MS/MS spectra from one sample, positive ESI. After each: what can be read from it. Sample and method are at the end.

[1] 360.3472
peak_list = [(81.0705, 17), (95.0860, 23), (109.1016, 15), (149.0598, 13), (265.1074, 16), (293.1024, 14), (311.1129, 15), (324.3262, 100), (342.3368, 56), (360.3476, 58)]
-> Likely formula C21H45NO3 ([M+H]+, ion C21H46NO3+). Estimated probability 0.96. RT 6.5 min.
Annotated peaks: 360.3476 C21H46NO3+ precursor | 342.3368 C21H44NO2+ (loss of H2O) | 324.3262 C21H42NO+ (loss of 2 H2O) | 109.1016 C8H13+ | 95.0860 C7H11+ | 81.0705 C6H9+

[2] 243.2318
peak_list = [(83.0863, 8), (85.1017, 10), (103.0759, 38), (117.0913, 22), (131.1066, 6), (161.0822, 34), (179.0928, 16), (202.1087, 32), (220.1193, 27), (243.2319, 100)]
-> Likely formula C15H30O2 ([M+H]+, ion C15H31O2+). Estimated probability 0.98. RT 11.6 min.
Annotated peaks: 243.2319 C15H31O2+ precursor | 131.1066 C7H15O2+ | 117.0913 C6H13O2+ | 103.0759 C5H11O2+ | 85.1017 C6H13+ | 83.0863 C6H11+
Structure candidates for C15H30O2 [M+H]+, most likely first: Methyl tetradecanoate, CCCCCCCCCCCCCC(=O)OC 0.13 | none of these 0.87

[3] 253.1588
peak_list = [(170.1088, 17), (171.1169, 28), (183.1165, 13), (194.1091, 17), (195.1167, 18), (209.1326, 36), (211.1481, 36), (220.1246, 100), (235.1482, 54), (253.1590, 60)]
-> Ion formula C18H21O+; adduct and structure open. Estimated probability 0.99. RT 11.0 min.
Annotated peaks: 253.1590 C18H21O+ precursor | 235.1482 C18H19+ (loss of H2O) | 220.1246 C17H16+• | 211.1481 C16H19+ (loss of C2H2O) | 209.1326 C16H17+ (loss of C2H4O) | 195.1167 C15H15+ (loss of C3H6O) | 194.1091 C15H14+• | 183.1165 C14H15+ (loss of C4H6O) | 171.1169 C13H15+ (loss of C5H6O) | 170.1088 C13H14+•

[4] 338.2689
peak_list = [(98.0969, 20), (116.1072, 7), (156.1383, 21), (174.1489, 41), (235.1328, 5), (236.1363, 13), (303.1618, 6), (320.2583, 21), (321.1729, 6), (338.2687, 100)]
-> Likely formula C20H35NO3 ([M+H]+, ion C20H36NO3+). Estimated probability 0.84. RT 7.9 min.
Annotated peaks: 338.2687 C20H36NO3+ precursor | 320.2583 C20H34NO2+ (loss of H2O) | 174.1489 C9H20NO2+ | 156.1383 C9H18NO+ | 116.1072 C6H14NO+ | 98.0969 C6H12N+

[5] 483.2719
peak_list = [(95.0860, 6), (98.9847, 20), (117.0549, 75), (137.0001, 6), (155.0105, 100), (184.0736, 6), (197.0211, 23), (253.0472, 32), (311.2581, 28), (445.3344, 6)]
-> Lipid LPG 16:1 (C22H43O9P, [M+H]+); chains and positions are not fixed. Estimated probability 0.94. RT 9.8 min.
Annotated peaks: 311.2581 C19H35O3+ | 253.0472 C8H14O7P+ | 197.0211 C5H10O6P+ | 155.0105 C3H8O5P+ | 137.0001 C3H6O4P+ | 117.0549 C5H9O3+ | 98.9847 H4O4P+ | 95.0860 C7H11+

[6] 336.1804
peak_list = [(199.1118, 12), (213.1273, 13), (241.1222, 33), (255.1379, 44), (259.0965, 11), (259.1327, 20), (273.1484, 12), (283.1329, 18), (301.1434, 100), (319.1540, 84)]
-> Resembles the [M+NH4]+ spectrum of 11a-Hydroxy-4,4,9-trimethyl-9-vinyl-1,2,3,4,9,10,11,11a-octahydrodibenzo[c,e]oxepine-5,7-dione (C=CC1(C)C=C2C(=O)OC(=O)C3=C(CCCC3(C)C)C2(O)CC1, m/z 334.2013); the precursor differs by +O -CH2. Ion C18H26NO5+, neutral C18H22O5. Treat the relationship as a lead only. RT 7.0 min.
Annotated peaks: 319.1540 C18H23O5+ (loss of NH3) | 301.1434 C18H21O4+ (loss of H2O + NH3) | 283.1329 C18H19O3+ (loss of 2 H2O + NH3) | 273.1484 C17H21O3+ (loss of CH5NO2) | 255.1379 C17H19O2+ (loss of CH7NO3) | 241.1222 C16H17O2+ (loss of C2H9NO3) | 199.1118 C14H15O+

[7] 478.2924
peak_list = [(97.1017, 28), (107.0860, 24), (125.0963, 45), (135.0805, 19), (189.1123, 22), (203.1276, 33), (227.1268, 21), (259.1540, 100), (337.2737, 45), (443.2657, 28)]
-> [M+H]+ of LPE 18:2, C23H44NO7P (rule-based lipid annotation). RT 10.0 min.
Annotated peaks: 337.2737 C21H37O3+ | 203.1276 C10H19O4+ | 189.1123 C9H17O4+ | 135.0805 C9H11O+ | 125.0963 C8H13O+ | 107.0860 C8H11+ | 97.1017 C7H13+

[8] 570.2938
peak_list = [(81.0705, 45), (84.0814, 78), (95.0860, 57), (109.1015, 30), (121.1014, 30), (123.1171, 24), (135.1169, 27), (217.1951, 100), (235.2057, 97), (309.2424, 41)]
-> Ion formula C25H48NO11S+; adduct and structure open. Estimated probability 0.92. RT 9.5 min.
Annotated peaks: 309.2424 C19H33O3+ | 235.2057 C16H27O+ | 217.1951 C16H25+ | 135.1169 C10H15+ | 123.1171 C9H15+ | 121.1014 C9H13+ | 109.1015 C8H13+ | 95.0860 C7H11+ | 81.0705 C6H9+

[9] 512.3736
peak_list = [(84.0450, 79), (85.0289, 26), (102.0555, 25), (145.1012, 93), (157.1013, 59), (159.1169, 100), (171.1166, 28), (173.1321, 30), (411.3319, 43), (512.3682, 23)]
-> Ion formula C32H50NO4+; adduct and structure open. Estimated probability 0.98. RT 11.2 min.
Annotated peaks: 173.1321 C13H17+ | 171.1166 C13H15+ | 159.1169 C12H15+ | 157.1013 C12H13+ | 102.0555 C4H8NO2+ | 85.0289 C4H5O2+ | 84.0450 C4H6NO+

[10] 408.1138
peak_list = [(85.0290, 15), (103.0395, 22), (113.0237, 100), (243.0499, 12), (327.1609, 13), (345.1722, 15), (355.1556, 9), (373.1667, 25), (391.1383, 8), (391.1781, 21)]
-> Likely formula C15H18O12 ([M+NH4]+, ion C15H22NO12+). Estimated probability 0.91. RT 6.4 min.
Annotated peaks: 243.0499 C10H11O7+ | 113.0237 C5H5O3+ | 103.0395 C4H7O3+ | 85.0290 C4H5O2+

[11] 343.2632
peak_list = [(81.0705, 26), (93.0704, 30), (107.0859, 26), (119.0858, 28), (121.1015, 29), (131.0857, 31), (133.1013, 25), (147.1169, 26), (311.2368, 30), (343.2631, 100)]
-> Ion formula C23H35O2+; adduct and structure open. Estimated probability 1.00. RT 11.4 min.
Annotated peaks: 343.2631 C23H35O2+ precursor | 311.2368 C22H31O+ (loss of CH4O) | 147.1169 C11H15+ | 133.1013 C10H13+ | 131.0857 C10H11+ | 121.1015 C9H13+ | 119.0858 C9H11+ | 107.0859 C8H11+ | 93.0704 C7H9+ | 81.0705 C6H9+

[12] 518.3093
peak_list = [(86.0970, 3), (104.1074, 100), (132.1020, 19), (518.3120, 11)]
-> Ion formula C27H45NNaO7+; adduct and structure open. Another ion of the same compound would help confirm this. Estimated probability 0.91. RT 10.8 min.
Annotated peaks: 518.3120 C27H45NNaO7+ precursor | 132.1020 C6H14NO2+ | 104.1074 C5H14NO+

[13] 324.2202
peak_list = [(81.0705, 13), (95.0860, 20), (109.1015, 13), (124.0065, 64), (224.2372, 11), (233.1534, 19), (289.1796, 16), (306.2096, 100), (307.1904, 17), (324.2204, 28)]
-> Likely formula C15H33NO4S ([M+H]+, ion C15H34NO4S+). Estimated probability 0.94. RT 8.9 min.
Annotated peaks: 324.2204 C15H34NO4S+ precursor | 306.2096 C15H32NO3S+ (loss of H2O) | 224.2372 C15H30N+ (loss of H4O4S) | 124.0065 C2H6NO3S+ | 109.1015 C8H13+ | 95.0860 C7H11+ | 81.0705 C6H9+
Structure candidates for C15H33NO4S [M+H]+, most likely first: CCCCCCCCCCCCC(O)C(N)CS(=O)(=O)O (in silico) 0.13 | CC(C)CCCCCCCCCC(O)C(N)CS(=O)(=O)O (in silico) 0.03 | none of these 0.84

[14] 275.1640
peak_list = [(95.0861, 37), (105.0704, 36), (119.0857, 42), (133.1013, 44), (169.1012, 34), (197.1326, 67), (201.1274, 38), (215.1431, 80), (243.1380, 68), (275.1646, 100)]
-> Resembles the [M+H-H2O]+ spectrum of 7-hydroxy-1,4a-dimethyl-9-oxo-7-propan-2-yl-2,3,4,4b,5,6,10,10a-octahydrophenanthrene-1-carboxylic acid (CC(C)C1(O)C=C2C(=O)CC3C(C)(C(=O)O)CCCC3(C)C2CC1, m/z 317.2111); the precursor differs by -C3H6. That gives C17H23O3+. The link is tentative. RT 9.9 min.
Annotated peaks: 275.1646 C17H23O3+ precursor | 215.1431 C15H19O+ (loss of C2H4O2) | 201.1274 C14H17O+ (loss of C3H6O2) | 197.1326 C15H17+ (loss of C2H6O3) | 169.1012 C13H13+ | 133.1013 C10H13+ | 119.0857 C9H11+ | 105.0704 C8H9+ | 95.0861 C7H11+

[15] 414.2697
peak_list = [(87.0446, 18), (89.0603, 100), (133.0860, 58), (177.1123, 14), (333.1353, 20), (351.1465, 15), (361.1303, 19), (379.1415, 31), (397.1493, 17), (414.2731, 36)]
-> Likely formula C18H36O9 ([M+NH4]+, ion C18H40NO9+). Estimated probability 0.94. RT 4.6 min.
Annotated peaks: 414.2731 C18H40NO9+ precursor | 177.1123 C8H17O4+ | 133.0860 C6H13O3+ | 89.0603 C4H9O2+ | 87.0446 C4H7O2+
Structure candidates for C18H36O9 [M+NH4]+, most likely first: C=COCCOCCOCCOCCOCCOCCOCCOCCO 0.27 | none of these 0.73

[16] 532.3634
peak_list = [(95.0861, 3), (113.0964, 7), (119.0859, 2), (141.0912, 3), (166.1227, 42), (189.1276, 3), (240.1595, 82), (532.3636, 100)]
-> Tentative composition C31H50NO6+. Estimated probability 0.61. RT 8.4 min.
Annotated peaks: 532.3636 C31H50NO6+ precursor | 240.1595 C13H22NO3+ | 189.1276 C13H17O+ | 166.1227 C10H16NO+ | 113.0964 C7H13O+

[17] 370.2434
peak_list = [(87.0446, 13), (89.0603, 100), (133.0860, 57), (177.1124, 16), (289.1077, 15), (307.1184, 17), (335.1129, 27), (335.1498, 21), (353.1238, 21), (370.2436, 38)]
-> Likely formula C16H32O8 ([M+NH4]+, ion C16H36NO8+). Estimated probability 0.94. RT 4.3 min.
Annotated peaks: 370.2436 C16H36NO8+ precursor | 177.1124 C8H17O4+ | 133.0860 C6H13O3+ | 89.0603 C4H9O2+ | 87.0446 C4H7O2+

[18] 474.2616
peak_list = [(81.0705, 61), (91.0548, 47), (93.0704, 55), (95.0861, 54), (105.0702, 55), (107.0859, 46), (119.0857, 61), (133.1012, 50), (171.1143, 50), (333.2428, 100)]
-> lysophosphatidylethanolamine; LPE 18:4; C23H40NO7P; [M+H]+. RT 9.5 min.
Annotated peaks: 333.2428 C21H33O3+ | 133.1012 C10H13+ | 119.0857 C9H11+ | 107.0859 C8H11+ | 105.0702 C8H9+ | 95.0861 C7H11+ | 93.0704 C7H9+ | 91.0548 C7H7+ | 81.0705 C6H9+

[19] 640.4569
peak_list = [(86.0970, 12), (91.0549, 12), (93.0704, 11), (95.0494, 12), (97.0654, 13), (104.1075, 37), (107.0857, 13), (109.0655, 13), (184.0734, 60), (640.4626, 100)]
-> Formula only (level 4): ion C39H62NO6+; adduct uncertain. RT 8.9 min.
Annotated peaks: 640.4626 C39H62NO6+ precursor | 184.0734 C9H12O4+• | 109.0655 C7H9O+ | 107.0857 C8H11+ | 104.1075 C5H14NO+ | 97.0654 C6H9O+ | 95.0494 C6H7O+ | 93.0704 C7H9+ | 91.0549 C7H7+ | 86.0970 C5H12N+

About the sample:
Source given for the study: environmental samples
Mass spectrometer: Q Exactive
Preparation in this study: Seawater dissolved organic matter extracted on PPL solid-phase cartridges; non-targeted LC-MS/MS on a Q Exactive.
Extract: PPL solid-phase extraction
Material: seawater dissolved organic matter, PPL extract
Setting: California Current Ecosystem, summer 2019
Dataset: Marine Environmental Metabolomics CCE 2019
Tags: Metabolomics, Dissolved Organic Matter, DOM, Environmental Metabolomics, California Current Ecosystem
